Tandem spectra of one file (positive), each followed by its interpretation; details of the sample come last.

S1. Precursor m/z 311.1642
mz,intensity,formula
145.1012,9,C11H13+
159.1168,12,C12H15+
195.1169,4,C15H15+
209.1328,11,C16H17+
223.1485,8,C17H19+
237.1273,100,C17H17O+
251.1427,4,C18H19O+
265.1947,12,
279.1375,15,
311.1632,8,precursor
Assignment: Ion formula C20H23O3+; adduct and structure open. (p = 1.00). RT = 552 s

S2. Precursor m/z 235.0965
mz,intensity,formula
119.0858,11,C9H11+
133.1013,7,C10H13+
147.0805,15,C10H11O+
161.0960,7,C11H13O+
165.0910,30,C10H13O2+
175.0754,100,C11H11O2+
175.1111,9,
193.0858,28,C11H13O3+
207.1013,32,C12H15O3+
235.0960,48,precursor
Assignment: Ion formula C13H15O4+; adduct and structure open. (p = 1.00). RT = 552 s

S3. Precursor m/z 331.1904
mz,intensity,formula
105.0704,50,C8H9+
197.1327,34,C15H17+
201.1273,41,C14H17O+
211.1116,36,C15H15O+
225.1269,34,
271.1317,36,
271.1684,46,
285.1838,33,
313.1823,35,
331.1895,100,precursor
Assignment: Ion formula C20H27O4+; adduct and structure open. (p = 0.99). RT = 552 s

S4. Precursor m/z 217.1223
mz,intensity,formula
97.0288,23,C5H5O2+
105.0702,12,C8H9+
133.1015,14,C10H13+
143.0857,14,C11H11+
157.1012,19,C12H13+
171.1165,17,C13H15+
175.1119,12,C12H15O+
189.1270,11,C13H17O+
199.1118,14,C14H15O+
217.1226,100,precursor
Assignment: Ion formula C14H17O2+; adduct and structure open. (p = 1.00). RT = 553 s

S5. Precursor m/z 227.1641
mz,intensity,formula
69.0705,94,C5H9+
93.0703,65,C7H9+
95.0860,100,C7H11+
107.0859,61,C8H11+
109.1015,99,C8H13+
121.1014,61,C9H13+
135.1169,90,C10H15+
149.1326,97,C11H17+
151.1481,72,C11H19+
153.1274,72,C10H17O+
Assignment: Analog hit: MG 16:1 | [M+H-H2O]+ | delta -84.0939 | -C6H12. 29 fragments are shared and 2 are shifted. That gives C13H23O3+. The link is tentative. RT = 553 s

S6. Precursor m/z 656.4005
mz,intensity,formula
87.0446,12,C4H7O2+
89.0602,100,C4H9O2+
105.0703,98,C8H9+
121.0651,88,C8H9O+
131.0857,11,C10H11+
133.0861,41,C6H13O3+
147.0806,15,C10H11O+
165.0913,7,C10H13O2+
177.1124,8,C8H17O4+
269.1537,10,C18H21O2+
Assignment: Likely formula C34H54O11 ([M+NH4]+, ion C34H58NO11+). (p = 0.97). RT = 554 s.
Candidates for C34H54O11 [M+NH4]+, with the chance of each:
  CC(c1ccccc1)c1ccc(OCCOCCOCCOCCOCCOCCOCCOCCOCCOCCO)cc1 (in silico) (0.08)
  CC(c1ccccc1)c1ccccc1OCCOCCOCCOCCOCCOCCOCCOCCOCCOCCO (in silico) (0.03)
  not listed (0.89)

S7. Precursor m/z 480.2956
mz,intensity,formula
74.0971,34,
87.0446,9,C4H7O2+
89.0603,68,
105.0703,100,C8H9+
121.0650,82,C8H9O+
133.0861,36,
147.0806,12,C10H11O+
165.0911,21,C10H13O2+
177.1119,8,
209.1172,8,C12H17O3+
Assignment: Ion formula C26H42NO7+; adduct and structure open. (p = 0.93). RT = 555 s

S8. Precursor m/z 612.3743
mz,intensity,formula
74.0971,25,
87.0446,9,C4H7O2+
89.0602,100,C4H9O2+
105.0703,100,C8H9+
121.0650,93,C8H9O+
131.0858,12,C10H11+
133.0861,45,C6H13O3+
147.0806,18,C10H11O+
165.0910,11,C10H13O2+
269.1538,10,C18H21O2+
Assignment: Ion formula C32H54NO10+; adduct and structure open. (p = 0.90). RT = 555 s

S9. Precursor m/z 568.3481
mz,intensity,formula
74.0971,40,
87.0447,10,C4H7O2+
89.0603,87,C4H9O2+
105.0703,100,C8H9+
121.0650,82,C8H9O+
131.0858,9,C10H11+
133.0861,36,C6H13O3+
147.0804,15,C10H11O+
165.0913,13,C10H13O2+
269.1527,10,
Assignment: Ion formula C30H50NO9+; adduct and structure open. (p = 0.92). RT = 555 s

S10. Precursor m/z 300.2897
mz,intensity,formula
57.0706,12,C4H9+
58.0658,32,C3H8N+
69.0705,2,C5H9+
71.0862,10,C5H11+
74.0971,3,C4H12N+
85.1020,3,C6H13+
93.0702,2,C7H9+
104.0710,40,C4H10NO2+
240.1458,2,
300.2899,100,precursor
Assignment: Ion formula C18H38NO2+; adduct and structure open. (p = 1.00). RT = 558 s.
Candidates, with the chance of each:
  laurcetium, CCCCCCCCCCCC[N+](C)(C)CC(=O)OCC as [M]+ (0.06)
  carboxymethyl-dimethyl-tetradecylazanium, CCCCCCCCCCCCCC[N+](C)(C)CC(=O)O as [M+H]+ (0.04)
  not listed (0.90)

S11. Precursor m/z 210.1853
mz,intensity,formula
55.0549,9,C4H7+
83.0861,43,C6H11+
112.1206,2,
128.1072,95,C7H14NO+
210.1853,100,precursor
Assignment: Ion formula C13H24NO+; adduct and structure open. (p = 1.00). RT = 558 s.
Candidates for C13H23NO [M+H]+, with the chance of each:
  N,N-dicyclohexylformamide, O=CN(C1CCCCC1)C1CCCCC1 (0.22)
  N-cyclohexylcyclohexanecarboxamide, O=C(NC1CCCCC1)C1CCCCC1 (0.05)
  not listed (0.73)

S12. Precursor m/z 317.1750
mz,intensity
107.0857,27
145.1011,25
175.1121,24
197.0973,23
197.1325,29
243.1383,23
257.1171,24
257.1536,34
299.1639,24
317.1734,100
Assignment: Unknown. RT = 559 s

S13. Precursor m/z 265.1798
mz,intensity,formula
57.0706,100,C4H9+
145.1010,15,C11H13+
159.1166,12,C12H15+
163.1116,11,C11H15O+
187.1123,11,C13H15O+
191.1067,21,C12H15O2+
205.1222,14,C13H17O2+
209.1177,11,C12H17O3+
219.1739,13,C15H23O+
265.1808,67,precursor
Assignment: Ion formula C16H25O3+; adduct and structure open. (p = 1.00). RT = 559 s

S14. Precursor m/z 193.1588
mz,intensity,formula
69.0705,9,C5H9+
97.0653,19,C6H9O+
105.0702,13,C8H9+
109.0652,12,C7H9O+
119.0857,18,C9H11+
123.0808,15,C8H11O+
133.1014,18,C10H13+
147.1172,9,C11H15+
175.1483,12,C13H19+
193.1588,100,precursor
Assignment: Ion formula C13H21O+; adduct and structure open. (p = 1.00). RT = 559 s.
Candidates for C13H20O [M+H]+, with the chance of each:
  Ionone, CC(=O)C=CC1C(C)=CCCC1(C)C (0.12)
  not listed (0.88)

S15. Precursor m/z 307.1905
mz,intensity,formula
145.1013,31,C11H13+
159.1168,28,C12H15+
173.0963,29,C12H13O+
187.1124,35,C13H15O+
215.1064,28,
215.1430,44,C15H19O+
229.1586,45,C16H21O+
239.1430,38,C17H19O+
247.1308,25,
257.1534,100,C17H21O2+
Assignment: Ion formula C18H27O4+; adduct and structure open. This ion alone may not settle the call. (p = 0.97). RT = 560 s

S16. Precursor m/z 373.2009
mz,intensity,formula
81.0705,26,C6H9+
95.0860,20,C7H11+
105.0703,20,C8H9+
107.0859,21,C8H11+
133.1013,23,C10H13+
135.0806,21,C9H11O+
137.0596,31,C8H9O2+
163.0755,26,C10H11O2+
189.0550,91,C11H9O3+
373.2013,100,precursor
Assignment: Ion formula C22H29O5+; adduct and structure open. (p = 1.00). RT = 561 s

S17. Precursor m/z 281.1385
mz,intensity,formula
119.0857,8,C9H11+
121.0653,9,C8H9O+
163.1120,28,C11H15O+
165.0548,100,C9H9O3+
175.1117,9,C12H15O+
189.0908,8,C12H13O2+
203.1063,9,C13H15O2+
207.1015,74,C12H15O3+
221.1142,12,
225.0757,13,C11H13O5+
Assignment: Ion formula C15H21O5+; adduct and structure open. (p = 1.00). RT = 561 s

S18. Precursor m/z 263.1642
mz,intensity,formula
119.0856,61,C9H11+
133.1015,49,C10H13+
161.0963,73,C11H13O+
161.1324,44,C12H17+
175.1122,51,C12H15O+
175.1482,64,C13H19+
203.1075,55,C13H15O2+
203.1428,100,C14H19O+
231.1380,54,C15H19O2+
263.1647,74,precursor
Assignment: Ion formula C16H23O3+; adduct and structure open. (p = 1.00). RT = 562 s

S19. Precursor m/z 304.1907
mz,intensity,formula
91.0547,7,C7H7+
107.0859,4,
173.0966,4,C12H13O+
230.1271,5,
230.1540,100,C15H20NO+
244.1414,5,
244.1692,44,C16H22NO+
272.1315,5,
272.1645,72,C17H22NO2+
304.1934,23,precursor
Assignment: Ion formula C18H26NO3+; adduct and structure open. (p = 0.99). RT = 562 s

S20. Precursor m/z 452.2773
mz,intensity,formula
62.0607,28,C2H8NO+
69.0705,14,C5H9+
74.0970,49,C4H12N+
81.0705,10,C6H9+
83.0860,12,C6H11+
95.0860,11,C7H11+
97.1015,7,C7H13+
155.0101,8,C3H8O5P+
280.2634,12,C18H34NO+
311.2579,100,C19H35O3+
Assignment: [M+H]+ of LPE 16:1, C21H42NO7P (rule-based lipid annotation). RT = 562 s

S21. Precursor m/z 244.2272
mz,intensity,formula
57.0705,14,C4H9+
62.0607,100,C2H8NO+
67.0546,3,
71.0863,9,C5H11+
85.1016,6,C6H13+
95.0857,7,C7H11+
109.1013,4,C8H13+
226.2166,5,C14H28NO+
227.2005,11,C14H27O2+
244.2265,4,precursor
Assignment: N-lauroylethanolamine, CCCCCCCCCCCC(=O)NCCO or a close isomer (C14H29NO2, [M+H]+). Class: Organonitrogen compounds. (p = 0.93). RT = 562 s.
Candidates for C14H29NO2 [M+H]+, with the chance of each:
  N-lauroylethanolamine, CCCCCCCCCCCC(=O)NCCO (0.93)
  not listed (0.07)

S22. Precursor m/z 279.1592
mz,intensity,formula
119.0858,20,C9H11+
121.1013,21,C9H13+
133.1013,20,C10H13+
145.1014,34,C11H13+
159.1170,26,C12H15+
173.1326,51,C13H17+
201.1271,50,C14H17O+
219.1378,30,C14H19O2+
229.1224,72,C15H17O2+
233.1537,100,C15H21O2+
Assignment: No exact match. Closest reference: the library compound, CC(C(=O)O)=C1CCC2(C)CCC(=O)C(C)C2C1=O ([M+H]+ 265.1434), shifted by +14.0157 (+CH2). 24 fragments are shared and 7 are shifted. Ion C16H23O4+, neutral C16H22O4. The scaffold is a hypothesis. RT = 564 s

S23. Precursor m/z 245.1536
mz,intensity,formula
143.0855,31,C11H11+
157.1013,52,C12H13+
171.1167,39,C13H15+
185.0962,56,C13H13O+
185.1324,55,C14H17+
199.1124,24,C14H15O+
199.1474,28,
217.1221,25,C14H17O2+
227.1426,23,C16H19O+
245.1529,100,precursor
Assignment: Ion formula C16H21O2+; adduct and structure open. (p = 1.00). RT = 564 s

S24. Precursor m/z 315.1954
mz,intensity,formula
119.0859,30,C9H11+
121.1012,29,C9H13+
145.1008,32,C11H13+
185.1320,48,C14H17+
213.1271,34,C15H17O+
241.1233,32,C16H17O2+
255.1376,34,C17H19O2+
269.1894,33,
297.1844,29,
315.1952,100,precursor
Assignment: Ion formula C20H27O3+; adduct and structure open. (p = 0.99). RT = 566 s

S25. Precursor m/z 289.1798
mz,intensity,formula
173.0960,60,C12H13O+
173.1325,52,C13H17+
187.1117,58,C13H15O+
201.1274,63,C14H17O+
215.1070,71,C14H15O2+
229.1224,89,C15H17O2+
243.1738,77,
271.1326,55,
271.1690,80,C18H23O2+
289.1795,100,precursor
Assignment: Ion formula C18H25O3+; adduct and structure open. (p = 0.98). RT = 567 s

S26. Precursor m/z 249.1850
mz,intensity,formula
69.0705,32,C5H9+
107.0859,35,C8H11+
133.1014,37,C10H13+
147.1168,36,C11H15+
163.1482,40,C12H19+
173.1326,34,C13H17+
203.1795,32,C15H23+
213.1638,73,C16H21+
231.1745,46,C16H23O+
249.1851,100,precursor
Assignment: Ion formula C16H25O2+; adduct and structure open. (p = 1.00). RT = 567 s

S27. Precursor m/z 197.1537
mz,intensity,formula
57.0706,90,C4H9+
81.0706,2,
83.0497,9,C5H7O+
95.0860,10,C7H11+
123.0806,3,
127.0756,5,C7H11O2+
141.0910,100,C8H13O2+
169.1011,3,
182.1090,2,
197.1534,69,precursor
Assignment: Likely formula C12H20O2 ([M+H]+, ion C12H21O2+). (p = 0.95). RT = 568 s.
Candidates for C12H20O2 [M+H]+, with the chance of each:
  2-tert-butyl-5,5-dimethylcyclohexane-1,3-dione, CC1(C)CC(=O)C(C(C)(C)C)C(=O)C1 (0.44)
  5,5-dimethyl-3-(2-methylpropoxy)cyclohex-2-en-1-one, CC(C)COC1=CC(=O)CC(C)(C)C1 (0.06)
  not listed (0.50)

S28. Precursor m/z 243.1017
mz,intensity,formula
105.0339,100,C7H5O+
169.1015,10,C13H13+
183.0802,7,C13H11O+
183.1164,13,
197.0971,8,C14H13O+
197.1323,12,
201.1274,8,
215.1428,9,
225.1276,7,
243.1015,30,precursor
Assignment: Ion formula C15H15O3+; adduct and structure open. (p = 1.00). RT = 568 s

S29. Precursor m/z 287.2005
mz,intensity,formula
143.0858,43,C11H11+
157.1013,52,C12H13+
171.0808,45,C12H11O+
171.1172,52,C13H15+
185.1325,53,C14H17+
213.1275,89,C15H17O+
227.1065,41,
227.1432,90,C16H19O+
241.1586,41,C17H21O+
287.2006,100,precursor
Assignment: Ion formula C19H27O2+; adduct and structure open. (p = 1.00). RT = 569 s

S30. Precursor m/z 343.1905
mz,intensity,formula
81.0704,28,C6H9+
93.0703,32,C7H9+
107.0858,36,C8H11+
121.0654,30,C8H9O+
135.0806,80,C9H11O+
163.0753,49,C10H11O2+
195.1019,91,C11H15O3+
283.1696,36,C19H23O2+
311.1638,30,
343.1900,100,precursor
Assignment: Ion formula C21H27O4+; adduct and structure open. (p = 1.00). RT = 569 s

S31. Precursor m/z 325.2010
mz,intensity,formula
57.0706,100,C4H9+
79.0548,18,C6H7+
81.0705,17,C6H9+
95.0860,19,C7H11+
107.0499,16,C7H7O+
119.0858,18,C9H11+
121.1017,16,C9H13+
149.0961,16,C10H13O+
153.0548,28,C8H9O3+
167.0707,32,C9H11O3+
Assignment: Ion formula C18H29O5+; adduct and structure open. (p = 0.96). RT = 570 s

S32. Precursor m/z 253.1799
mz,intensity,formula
57.0706,40,C4H9+
95.0496,6,C6H7O+
97.0289,18,C5H5O2+
99.0445,6,C5H7O2+
123.0443,15,C7H7O2+
137.0962,4,C9H13O+
141.0547,79,C7H9O3+
151.1118,7,C10H15O+
179.1068,32,C11H15O2+
197.1173,100,C11H17O3+
Assignment: Likely formula C15H24O3 ([M+H]+, ion C15H25O3+). (p = 0.94). RT = 570 s.
Candidates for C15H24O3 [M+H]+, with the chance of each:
  5,7-ditert-butyl-8-oxabicyclo[3.2.1]octane-3,6-dione, CC(C)(C)C1C(=O)C2(C(C)(C)C)CC(=O)CC1O2 (0.09)
  CC(C)(C)CC(=O)C=CC=CC(=O)OC(C)(C)C (in silico) (0.04)
  not listed (0.87)

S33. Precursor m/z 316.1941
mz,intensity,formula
57.0706,29,C4H9+
85.0651,6,C5H9O+
127.0577,9,C7H11S+
135.1168,11,C10H15+
157.1044,7,C9H17S+
169.1046,100,C10H17S+
186.1313,23,C10H20NS+
215.1101,75,C11H19O2S+
232.1367,20,C11H22NO2S+
316.1977,9,precursor
Assignment: Likely formula C16H29NO3S ([M+H]+, ion C16H30NO3S+). (p = 0.92). RT = 571 s

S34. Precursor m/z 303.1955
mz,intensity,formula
95.0861,31,C7H11+
107.0857,22,C8H11+
123.0804,30,C8H11O+
133.1012,25,C10H13+
151.0755,37,C9H11O2+
183.1169,23,C14H15+
229.1233,27,C15H17O2+
243.1381,32,C16H19O2+
285.1855,22,C19H25O2+
303.1955,100,precursor
Assignment: Ion formula C19H27O3+; adduct and structure open. (p = 1.00). RT = 572 s

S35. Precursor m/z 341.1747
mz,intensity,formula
223.1120,17,C16H15O+
239.1067,14,C16H15O2+
252.1146,28,C17H16O2+•
253.1224,15,C17H17O2+
254.1304,32,C17H18O2+•
267.1381,100,C18H19O2+
309.1481,22,
310.1555,11,
326.1516,42,C20H22O4+•
341.1735,52,precursor
Assignment: Ion formula C21H25O4+; adduct and structure open. (p = 0.99). RT = 572 s

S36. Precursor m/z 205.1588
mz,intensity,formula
83.0497,27,C5H7O+
107.0858,21,C8H11+
123.0807,22,C8H11O+
135.0805,16,C9H11O+
145.1012,36,C11H13+
149.0960,21,C10H13O+
159.1170,23,C12H15+
163.1117,20,C11H15O+
187.1118,17,
205.1584,100,precursor
Assignment: Ion formula C14H21O+; adduct and structure open. (p = 1.00). RT = 573 s

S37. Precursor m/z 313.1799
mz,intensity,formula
169.1013,26,C13H13+
183.1167,27,C14H15+
197.1322,23,C15H17+
211.1477,25,C16H19+
225.1277,48,C16H17O+
239.1435,29,C17H19O+
253.1255,23,
253.1576,24,
267.1742,38,C19H23O+
313.1793,100,precursor
Assignment: Ion formula C20H25O3+; adduct and structure open. (p = 1.00). RT = 573 s

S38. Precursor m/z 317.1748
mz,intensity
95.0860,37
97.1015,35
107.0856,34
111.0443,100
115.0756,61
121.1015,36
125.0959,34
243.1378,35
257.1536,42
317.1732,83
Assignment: No confident match or formula. RT = 574 s

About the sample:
Source given for the study: environmental samples
Acquired on: Q Exactive HF
Preparation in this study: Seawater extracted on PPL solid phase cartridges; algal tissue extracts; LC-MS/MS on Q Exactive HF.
This injection: water position: Benthos; setting: kelp forest site 1; extract: PPL solid phase extraction; material: seawater dissolved organic matter
Study: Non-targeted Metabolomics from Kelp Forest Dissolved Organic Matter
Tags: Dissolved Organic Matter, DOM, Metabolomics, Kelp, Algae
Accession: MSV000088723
